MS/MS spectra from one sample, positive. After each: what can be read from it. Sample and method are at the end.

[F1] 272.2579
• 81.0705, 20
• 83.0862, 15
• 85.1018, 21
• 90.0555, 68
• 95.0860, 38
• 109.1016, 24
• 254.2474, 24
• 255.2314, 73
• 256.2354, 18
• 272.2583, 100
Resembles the [M+H]+ spectrum of Heptadecanoyl Ethanolamide (CCCCCCCCCCCCCCCCC(=O)NCCO, m/z 314.3054); the precursor differs by -C3H6. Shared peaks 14, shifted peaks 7. Ion C16H34NO2+, neutral C16H33NO2. The scaffold is a hypothesis. Elutes at 319 s.
Assigned peaks: 81.0705 C6H9+ (loss of C10H25NO2); 83.0862 C6H11+ (loss of C10H23NO2); 85.1018 C6H13+ (loss of C10H21NO2); 90.0555 C3H8NO2+ (loss of C13H26); 95.0860 C7H11+ (loss of C9H23NO2); 109.1016 C8H13+ (loss of C8H21NO2); 254.2474 C16H32NO+ (loss of H2O); 255.2314 C16H31O2+ (loss of NH3); 272.2583 precursor

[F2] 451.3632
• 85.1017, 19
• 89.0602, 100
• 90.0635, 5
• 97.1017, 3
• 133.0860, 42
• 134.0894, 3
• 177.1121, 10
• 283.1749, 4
Composition C24H51O7+; not identified further. Class: Organooxygen compounds. Elutes at 323 s.
Assigned peaks: 85.1017 C6H13+; 283.1749 C12H27O7+ (loss of C12H24)

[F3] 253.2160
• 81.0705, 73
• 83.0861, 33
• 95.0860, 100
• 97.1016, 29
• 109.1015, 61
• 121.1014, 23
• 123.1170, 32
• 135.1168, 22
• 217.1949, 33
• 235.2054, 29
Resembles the [M+H]+ spectrum of FA 20:2 (m/z 309.2788); the precursor differs by -C4H8. 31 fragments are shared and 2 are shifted. Formula C16H28O2, [M+H]+. Suggests C4H8 fewer (shorter chain). Treat the relationship as a lead only. Elutes at 324 s.
Assigned peaks: 81.0705 C6H9+ (loss of C10H20O2); 83.0861 C6H11+ (loss of C10H18O2); 95.0860 C7H11+ (loss of C9H18O2); 97.1016 C7H13+ (loss of C9H16O2); 109.1015 C8H13+ (loss of C8H16O2); 121.1014 C9H13+ (loss of C7H16O2); 123.1170 C9H15+ (loss of C7H14O2); 135.1168 C10H15+ (loss of C6H14O2); 217.1949 C16H25+ (loss of 2 H2O); 235.2054 C16H27O+ (loss of H2O)

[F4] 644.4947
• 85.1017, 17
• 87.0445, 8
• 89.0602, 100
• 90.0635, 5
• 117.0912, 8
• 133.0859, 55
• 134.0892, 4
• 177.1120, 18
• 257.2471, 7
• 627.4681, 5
Composition C32H70NO11+; not identified further. Class: Organooxygen compounds. Elutes at 330 s.
Assigned peaks: 85.1017 C6H13+; 87.0445 C4H7O2+; 89.0602 C4H9O2+; 117.0912 C6H13O2+; 133.0859 C6H13O3+; 177.1120 C8H17O4+; 257.2471 C16H33O2+; 627.4681 C32H67O11+ (loss of NH3)

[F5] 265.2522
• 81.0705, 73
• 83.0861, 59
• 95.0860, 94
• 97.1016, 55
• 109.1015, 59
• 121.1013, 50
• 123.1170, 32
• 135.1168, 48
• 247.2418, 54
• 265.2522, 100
Composition C18H33O+; not identified further. Elutes at 331 s.
Assigned peaks: 81.0705 C6H9+ (loss of C12H24O); 83.0861 C6H11+ (loss of C12H22O); 95.0860 C7H11+ (loss of C11H22O); 97.1016 C7H13+ (loss of C11H20O); 109.1015 C8H13+ (loss of C10H20O); 121.1013 C9H13+ (loss of C9H20O); 123.1170 C9H15+ (loss of C9H18O); 135.1168 C10H15+ (loss of C8H18O); 247.2418 C18H31+ (loss of H2O); 265.2522 precursor

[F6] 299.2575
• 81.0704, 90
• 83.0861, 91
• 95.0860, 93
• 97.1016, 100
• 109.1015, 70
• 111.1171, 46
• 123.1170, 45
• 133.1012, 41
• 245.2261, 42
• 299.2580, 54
Composition C18H35O3+; not identified further. Elutes at 332 s.
Assigned peaks: 81.0704 C6H9+; 83.0861 C6H11+; 95.0860 C7H11+; 97.1016 C7H13+; 109.1015 C8H13+ (loss of C10H22O3); 111.1171 C8H15+ (loss of C10H20O3); 123.1170 C9H15+ (loss of C9H20O3); 133.1012 C10H13+ (loss of C8H22O3); 245.2261 C18H29+ (loss of 3 H2O); 299.2580 precursor

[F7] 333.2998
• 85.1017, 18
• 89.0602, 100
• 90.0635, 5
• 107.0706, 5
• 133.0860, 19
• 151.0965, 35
Composition C19H41O4+; not identified further. Class: Organooxygen compounds. Elutes at 334 s.
Assigned peaks: 85.1017 C6H13+; 107.0706 C4H11O3+; 151.0965 C6H15O4+ (loss of C13H26)

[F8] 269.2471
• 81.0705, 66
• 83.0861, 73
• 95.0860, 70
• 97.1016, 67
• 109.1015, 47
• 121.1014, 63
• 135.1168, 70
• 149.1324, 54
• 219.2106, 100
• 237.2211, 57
Composition C17H33O2+; not identified further. Class: Fatty Acyls. Elutes at 335 s.
Assigned peaks: 81.0705 C6H9+ (loss of C11H24O2); 83.0861 C6H11+ (loss of C11H22O2); 95.0860 C7H11+ (loss of C10H22O2); 97.1016 C7H13+ (loss of C10H20O2); 109.1015 C8H13+ (loss of C9H20O2); 121.1014 C9H13+ (loss of C8H20O2); 135.1168 C10H15+ (loss of C7H18O2); 219.2106 C16H27+ (loss of CH6O2); 237.2211 C16H29O+ (loss of CH4O)
Structure candidates for C17H34O3 [M+H-H2O]+, most likely first: methyl 7-hydroxyhexadecanoate, CCCCCCCCCC(O)CCCCCC(=O)OC 0.07; methyl 10-hydroxyhexadecanoate, CCCCCCC(O)CCCCCCCCC(=O)OC 0.07; methyl 8-hydroxyhexadecanoate, CCCCCCCCC(O)CCCCCCC(=O)OC 0.06; methyl 6-hydroxyhexadecanoate, CCCCCCCCCCC(O)CCCCC(=O)OC 0.05; methyl 9-hydroxyhexadecanoate, CCCCCCCC(O)CCCCCCCC(=O)OC 0.03; other 0.72

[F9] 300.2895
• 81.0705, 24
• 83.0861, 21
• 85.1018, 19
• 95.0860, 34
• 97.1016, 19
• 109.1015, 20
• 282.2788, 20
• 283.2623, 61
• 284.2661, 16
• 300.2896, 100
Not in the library, but it fragments like Heptadecanoyl Ethanolamide (CCCCCCCCCCCCCCCCC(=O)NCCO) offset by -14.0157 = -CH2. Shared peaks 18, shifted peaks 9. That gives C18H37NO2 ([M+H]+). Reads as one CH2 fewer (demethylated form or lower homolog). The scaffold is a hypothesis. Elutes at 336 s.
Assigned peaks: 81.0705 C6H9+; 83.0861 C6H11+; 85.1018 C6H13+; 95.0860 C7H11+; 97.1016 C7H13+; 109.1015 C8H13+ (loss of C10H25NO2); 282.2788 C18H36NO+ (loss of H2O); 283.2623 C18H35O2+ (loss of NH3); 300.2896 precursor

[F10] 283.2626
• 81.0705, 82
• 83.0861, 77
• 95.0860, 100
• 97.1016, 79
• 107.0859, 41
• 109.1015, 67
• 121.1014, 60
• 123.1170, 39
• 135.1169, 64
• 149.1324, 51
[M+H]+ of C18H34O2. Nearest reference: FA 18:1; the fit is partial. (fatty acid) Co-elutes with F9, which gives this ion as a fragment: possibly formed in the source. Elutes at 339 s.
Assigned peaks: 81.0705 C6H9+; 83.0861 C6H11+; 95.0860 C7H11+ (loss of C11H24O2); 97.1016 C7H13+ (loss of C11H22O2); 107.0859 C8H11+ (loss of C10H24O2); 109.1015 C8H13+ (loss of C10H22O2); 121.1014 C9H13+ (loss of C9H22O2); 123.1170 C9H15+ (loss of C9H20O2); 135.1169 C10H15+ (loss of C8H20O2); 149.1324 C11H17+ (loss of C7H18O2)

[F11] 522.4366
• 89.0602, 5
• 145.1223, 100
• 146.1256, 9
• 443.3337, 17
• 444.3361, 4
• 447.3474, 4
Composition C28H60NO7+; not identified further. This ion alone may not settle the call. Elutes at 343 s.
Assigned peaks: 145.1223 C8H17O2+

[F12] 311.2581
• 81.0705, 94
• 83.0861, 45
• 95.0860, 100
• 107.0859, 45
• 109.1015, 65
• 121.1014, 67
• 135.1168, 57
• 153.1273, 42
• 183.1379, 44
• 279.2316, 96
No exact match. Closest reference: 8-hydroxy-8-(3-octyloxiran-2-yl)octanoic acid, CCCCCCCCC1OC1C(O)CCCCCCC(=O)O ([M+H-H2O]+ 297.2424), shifted by +14.0157 (+CH2). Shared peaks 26, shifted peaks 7. Ion formula C19H35O3+. The link is tentative. Elutes at 343 s.
Assigned peaks: 81.0705 C6H9+; 83.0861 C6H11+; 95.0860 C7H11+; 107.0859 C8H11+; 109.1015 C8H13+; 121.1014 C9H13+ (loss of C10H22O3); 135.1168 C10H15+ (loss of C9H20O3); 183.1379 C11H19O2+ (loss of C8H16O); 279.2316 C18H31O2+ (loss of CH4O)

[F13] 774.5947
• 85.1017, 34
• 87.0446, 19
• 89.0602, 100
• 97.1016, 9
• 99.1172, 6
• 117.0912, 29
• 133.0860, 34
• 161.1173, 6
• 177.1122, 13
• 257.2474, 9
Ion C39H84NO13+, likely [M+NH4]+ of C39H80O13; structure open. Class: Organooxygen compounds. Elutes at 344 s.
Assigned peaks: 85.1017 C6H13+; 87.0446 C4H7O2+; 89.0602 C4H9O2+; 97.1016 C7H13+; 99.1172 C7H15+; 117.0912 C6H13O2+; 133.0860 C6H13O3+; 161.1173 C8H17O3+; 177.1122 C8H17O4+; 257.2474 C16H33O2+
Structure candidates for C39H80O13 [M+NH4]+, most likely first: CCCCCCCCCCCCCCCOCCOCCOCCOCCOCCOCCOCCOCCOCCOCCOCCOCCO 0.49; other 0.51

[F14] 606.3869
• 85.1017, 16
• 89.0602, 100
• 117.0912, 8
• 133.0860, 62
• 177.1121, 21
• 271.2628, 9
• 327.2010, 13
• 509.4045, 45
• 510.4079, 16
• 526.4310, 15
Ion C27H60NO11S+, likely [M+NH4]+ of C27H56O11S; structure open. Class: Organic sulfuric acids and derivatives. Elutes at 345 s.
Assigned peaks: 85.1017 C6H13+; 89.0602 C4H9O2+; 117.0912 C6H13O2+; 133.0860 C6H13O3+; 177.1121 C8H17O4+; 271.2628 C17H35O2+; 327.2010 C14H31O8+; 509.4045 C27H57O8+ (loss of H3NO3S)
Structure candidates for C27H56O11S [M+NH4]+, most likely first: CCCCCCCCCCCCCOCCOCCOCCOCCOCCOCCOCCOS(=O)(=O)O 0.47; other 0.53

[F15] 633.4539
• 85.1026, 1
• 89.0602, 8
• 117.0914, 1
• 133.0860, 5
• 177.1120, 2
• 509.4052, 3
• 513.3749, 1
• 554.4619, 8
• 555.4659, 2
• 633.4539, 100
Ion C32H66NaO10+, likely [M+Na]+ of C32H66O10; structure open. Class: Organooxygen compounds. This ion alone may not settle the call. Elutes at 346 s.
Assigned peaks: 89.0602 C4H9O2+; 117.0914 C6H13O2+; 133.0860 C6H13O3+; 177.1120 C8H17O4+; 509.4052 C27H57O8+ (loss of C5H9NaO2); 513.3749 C27H54NaO7+ (loss of C5H12O3); 633.4539 precursor

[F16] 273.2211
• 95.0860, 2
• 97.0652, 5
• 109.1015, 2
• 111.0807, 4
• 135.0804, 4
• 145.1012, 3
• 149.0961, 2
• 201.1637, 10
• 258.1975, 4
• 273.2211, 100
Ion C19H29O+, likely [M+H]+ of C19H28O; structure open. Elutes at 347 s.
Assigned peaks: 95.0860 C7H11+ (loss of C12H18O); 97.0652 C6H9O+ (loss of C13H20); 109.1015 C8H13+ (loss of C11H16O); 111.0807 C7H11O+ (loss of C12H18); 135.0804 C9H11O+ (loss of C10H18); 145.1012 C11H13+ (loss of C8H16O); 149.0961 C10H13O+ (loss of C9H16); 201.1637 C15H21+ (loss of C4H8O); 258.1975 C18H26O+•; 273.2211 precursor

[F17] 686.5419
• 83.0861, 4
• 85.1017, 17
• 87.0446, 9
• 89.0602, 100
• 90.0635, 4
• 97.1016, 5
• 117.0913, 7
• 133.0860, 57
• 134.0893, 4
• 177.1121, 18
Ion C35H76NO11+, likely [M+NH4]+ of C35H72O11; structure open. Class: Organooxygen compounds. Elutes at 351 s.
Assigned peaks: 85.1017 C6H13+; 87.0446 C4H7O2+; 89.0602 C4H9O2+; 97.1016 C7H13+; 117.0913 C6H13O2+; 133.0860 C6H13O3+; 177.1121 C8H17O4+
Structure candidates for C35H72O11 [M+NH4]+, most likely first: CCCCCCCCCCCCCCCOCCOCCOCCOCCOCCOCCOCCOCCOCCOCCO 0.61; other 0.39

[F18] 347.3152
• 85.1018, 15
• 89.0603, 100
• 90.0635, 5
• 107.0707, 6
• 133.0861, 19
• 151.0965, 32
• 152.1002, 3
Composition C20H43O4+; not identified further. Class: Organooxygen compounds. Elutes at 356 s.
Assigned peaks: 85.1018 C6H13+; 107.0707 C4H11O3+; 151.0965 C6H15O4+ (loss of C14H28)

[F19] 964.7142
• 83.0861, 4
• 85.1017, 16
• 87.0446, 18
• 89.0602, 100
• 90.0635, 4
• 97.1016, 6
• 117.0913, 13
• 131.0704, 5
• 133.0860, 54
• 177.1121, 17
Ion C48H102NO17+, likely [M+NH4]+ of C48H98O17; structure open. Elutes at 357 s.
Assigned peaks: 83.0861 C6H11+; 85.1017 C6H13+; 87.0446 C4H7O2+; 89.0602 C4H9O2+; 97.1016 C7H13+; 117.0913 C6H13O2+; 131.0704 C6H11O3+; 133.0860 C6H13O3+; 177.1121 C8H17O4+
Structure candidates for C48H98O17 [M+NH4]+, most likely first: CCCCCCCCCCCCCCCCOCCOCCOCCOCCOCCOCCOCCOCCOCCOCCOCCOCCOCCOCCOCCOCCO 0.30; other 0.70

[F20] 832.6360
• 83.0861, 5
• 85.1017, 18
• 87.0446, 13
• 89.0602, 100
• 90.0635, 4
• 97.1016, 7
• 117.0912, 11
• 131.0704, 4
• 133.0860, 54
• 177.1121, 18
Ion C42H90NO14+, likely [M+NH4]+ of C42H86O14; structure open. Class: Organooxygen compounds. Elutes at 358 s.
Assigned peaks: 83.0861 C6H11+; 85.1017 C6H13+; 87.0446 C4H7O2+; 89.0602 C4H9O2+; 97.1016 C7H13+; 117.0912 C6H13O2+; 133.0860 C6H13O3+; 177.1121 C8H17O4+
Structure candidates for C42H86O14 [M+NH4]+, most likely first: CCCCCCCCCCCCCCCCOCCOCCOCCOCCOCCOCCOCCOCCOCCOCCOCCOCCOCCO 0.30; other 0.70

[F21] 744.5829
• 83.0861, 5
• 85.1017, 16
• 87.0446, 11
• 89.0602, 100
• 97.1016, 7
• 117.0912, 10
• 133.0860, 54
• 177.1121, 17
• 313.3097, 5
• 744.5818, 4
Ion C38H82NO12+, likely [M+NH4]+ of C38H78O12; structure open. Class: Organooxygen compounds. Elutes at 359 s.
Assigned peaks: 83.0861 C6H11+; 85.1017 C6H13+; 87.0446 C4H7O2+; 89.0602 C4H9O2+; 97.1016 C7H13+; 117.0912 C6H13O2+; 133.0860 C6H13O3+; 177.1121 C8H17O4+; 313.3097 C20H41O2+; 744.5818 precursor
Structure candidates for C38H78O12 [M+NH4]+, most likely first: CCCCCCCCCCCCCCCCOCCOCCOCCOCCOCCOCCOCCOCCOCCOCCOCCO 0.44; other 0.56

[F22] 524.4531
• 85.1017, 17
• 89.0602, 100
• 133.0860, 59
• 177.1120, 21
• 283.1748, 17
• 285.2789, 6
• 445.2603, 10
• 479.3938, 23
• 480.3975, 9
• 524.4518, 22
Ion C28H62NO7+, likely [M+NH4]+ of C28H58O7; structure open. Class: Organooxygen compounds. Elutes at 363 s.
Assigned peaks: 85.1017 C6H13+; 283.1748 C12H27O7+; 285.2789 C18H37O2+; 479.3938 C26H55O7+ (loss of C2H7N); 524.4518 precursor
Structure candidates for C28H58O7 [M+NH4]+, most likely first: CCCCCCCCCCCCCCCCOCCOCCOCCOCCOCCOCCO 0.44; other 0.56

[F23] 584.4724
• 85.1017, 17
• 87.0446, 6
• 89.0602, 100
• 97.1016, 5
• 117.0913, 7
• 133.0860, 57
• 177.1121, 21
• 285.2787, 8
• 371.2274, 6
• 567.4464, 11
Composition C30H66NO9+; not identified further. Class: Organooxygen compounds. Elutes at 363 s.
Assigned peaks: 85.1017 C6H13+; 87.0446 C4H7O2+; 89.0602 C4H9O2+; 97.1016 C7H13+; 117.0913 C6H13O2+; 133.0860 C6H13O3+; 177.1121 C8H17O4+; 285.2787 C18H37O2+; 371.2274 C16H35O9+; 567.4464 C30H63O9+ (loss of NH3)

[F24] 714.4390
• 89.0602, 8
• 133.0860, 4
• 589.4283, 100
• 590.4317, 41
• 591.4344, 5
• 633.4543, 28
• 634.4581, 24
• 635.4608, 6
No confident match or formula. Elutes at 366 s.

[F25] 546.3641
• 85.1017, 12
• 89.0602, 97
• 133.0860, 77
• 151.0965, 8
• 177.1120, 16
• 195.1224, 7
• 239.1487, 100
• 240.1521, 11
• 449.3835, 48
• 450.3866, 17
Ion C25H56NO9S+, likely [M+NH4]+ of C25H52O9S; structure open. Class: Organic sulfuric acids and derivatives. Elutes at 371 s.
Assigned peaks: 85.1017 C6H13+; 89.0602 C4H9O2+; 133.0860 C6H13O3+; 151.0965 C6H15O4+; 177.1120 C8H17O4+; 195.1224 C8H19O5+; 239.1487 C10H23O6+; 449.3835 C25H53O6+ (loss of H3NO3S)
Structure candidates for C25H52O9S [M+NH4]+, most likely first: CCCCCCCCCCCCCCCOCCOCCOCCOCCOCCOS(=O)(=O)O 0.47; other 0.53

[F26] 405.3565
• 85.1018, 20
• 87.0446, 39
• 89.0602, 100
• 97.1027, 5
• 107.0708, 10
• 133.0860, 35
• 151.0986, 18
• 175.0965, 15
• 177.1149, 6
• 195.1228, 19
Ion C23H49O5+, likely [M+H]+ of C23H48O5; structure open. Class: Organooxygen compounds. Elutes at 378 s.
Assigned peaks: 85.1018 C6H13+; 87.0446 C4H7O2+; 107.0708 C4H11O3+; 175.0965 C8H15O4+; 195.1228 C8H19O5+
Structure candidates for C23H48O5 [M+H]+, most likely first: 2-[2-[2-(2-pentadecoxyethoxy)ethoxy]ethoxy]ethanol, CCCCCCCCCCCCCCCOCCOCCOCCOCCO 0.39; CC(C)CCCC(C)CCCC(C)CCOCCOCCOCCOCCO 0.08; other 0.53

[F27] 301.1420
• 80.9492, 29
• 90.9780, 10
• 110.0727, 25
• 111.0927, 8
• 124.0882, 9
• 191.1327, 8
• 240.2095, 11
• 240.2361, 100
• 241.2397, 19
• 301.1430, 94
Not annotated. Elutes at 463 s.

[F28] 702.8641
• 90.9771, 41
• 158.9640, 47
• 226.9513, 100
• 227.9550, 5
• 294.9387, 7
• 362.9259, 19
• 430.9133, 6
Unknown. Elutes at 466 s.

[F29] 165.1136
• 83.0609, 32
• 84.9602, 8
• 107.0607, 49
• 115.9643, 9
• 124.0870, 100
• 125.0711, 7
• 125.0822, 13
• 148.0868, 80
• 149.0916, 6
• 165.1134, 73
Composition C8H13N4+; not identified further. Elutes at 467 s.
Assigned peaks: 83.0609 C4H7N2+ (loss of C4H6N2); 107.0607 C6H7N2+ (loss of C2H6N2); 124.0870 C6H10N3+ (loss of C2H3N); 125.0822 C5H9N4+ (loss of C3H4); 148.0868 C8H10N3+ (loss of NH3); 165.1134 precursor

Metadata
Sample origin: Homo sapiens
Instrument: Q Exactive
Preparation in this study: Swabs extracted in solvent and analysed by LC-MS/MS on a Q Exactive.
Material: skin swab
Area: right
Dataset: MS Group 3 through 3
Accession: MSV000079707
